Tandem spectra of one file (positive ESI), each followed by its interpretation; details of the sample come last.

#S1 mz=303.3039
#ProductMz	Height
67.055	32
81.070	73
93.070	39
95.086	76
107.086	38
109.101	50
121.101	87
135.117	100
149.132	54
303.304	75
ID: Ion formula C22H39+; adduct and structure open. Estimated probability 0.98. It comes off at 62.8 min.
Ranked candidates for C22H40O [M+H-H2O]+: 2-ethyl-3-[(2Z,5Z)-octadeca-2,5-dienyl]oxirane, CCCCCCCCCCCCC=CCC=CCC1OC1CC: 5%; CCC=CCC=CCC=CC(O)CCCCCCCCCCC (in silico): 3%; 2-dodecyl-3-[(2Z,5Z)-octa-2,5-dienyl]oxirane, CCC=CCC=CCC1OC1CCCCCCCCCCCC: 3%; none of these: 89%
Peaks: m/z 303.304 C22H39+ (precursor); m/z 149.132 C11H17+; m/z 135.117 C10H15+; m/z 121.101 C9H13+; m/z 109.101 C8H13+; m/z 107.086 C8H11+; m/z 95.086 C7H11+; m/z 93.070 C7H9+; m/z 81.070 C6H9+; m/z 67.055 C5H7+

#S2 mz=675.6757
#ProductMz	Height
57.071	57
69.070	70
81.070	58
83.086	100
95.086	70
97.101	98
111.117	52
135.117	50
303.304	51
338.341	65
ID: Ion formula C44H87N2O2+; adduct and structure open. Estimated probability 1.00. It comes off at 62.8 min.
Peaks: m/z 135.117 C10H15+; m/z 111.117 C8H15+; m/z 97.101 C7H13+; m/z 95.086 C7H11+; m/z 83.086 C6H11+; m/z 81.070 C6H9+; m/z 69.070 C5H9+; m/z 57.071 C4H9+

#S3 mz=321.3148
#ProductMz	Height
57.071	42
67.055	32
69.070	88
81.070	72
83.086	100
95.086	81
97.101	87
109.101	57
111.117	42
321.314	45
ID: Ion formula C22H41O+; adduct and structure open. Class: Fatty Acyls. Estimated probability 1.00. It comes off at 62.8 min.
Peaks: m/z 321.314 C22H41O+ (precursor); m/z 111.117 C8H15+; m/z 109.101 C8H13+; m/z 97.101 C7H13+; m/z 95.086 C7H11+; m/z 83.086 C6H11+; m/z 81.070 C6H9+; m/z 69.070 C5H9+; m/z 67.055 C5H7+; m/z 57.071 C4H9+

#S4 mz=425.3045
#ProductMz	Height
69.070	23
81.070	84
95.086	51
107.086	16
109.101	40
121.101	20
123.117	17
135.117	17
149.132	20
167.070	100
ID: Likely formula C28H40O3 ([M+H]+, ion C28H41O3+). Class: Prenol lipids. Estimated probability 0.92. It comes off at 62.8 min.
Ranked candidates for C28H40O3 [M+H]+: COC1=CC(=O)C(C)=C(CC=C(C)CCC=C(C)CCC=C(C)CCC=C(C)C)C1=O: 45%; COC1=CC(=O)C(CC=C(C)CCC=C(C)CCC=C(C)CCC=C(C)C)=C(C)C1=O (in silico): 3%; none of these: 52%
Peaks: m/z 167.070 C9H11O3+; m/z 149.132 C11H17+; m/z 135.117 C10H15+; m/z 123.117 C9H15+; m/z 121.101 C9H13+; m/z 109.101 C8H13+; m/z 107.086 C8H11+; m/z 95.086 C7H11+; m/z 81.070 C6H9+; m/z 69.070 C5H9+

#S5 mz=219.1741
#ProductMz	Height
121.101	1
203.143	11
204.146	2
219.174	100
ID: Ion formula C15H23O+; adduct and structure open. Possibly formed in the source. Estimated probability 0.99. It comes off at 62.8 min.
Peaks: m/z 219.174 C15H23O+ (precursor); m/z 203.143 C14H19O+ loss of CH4; m/z 121.101 C9H13+ loss of C6H10O

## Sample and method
Species: Nelumbo nucifera
Mass spectrometer: Q Exactive
Study design: Lotus leaf (Nelumbinis Folium) was analysed by LC-MS/MS for a GNPS molecular networking workshop.
This injection: method: Q Exactive; material: leaf
Dataset: Workshop molecular network
MassIVE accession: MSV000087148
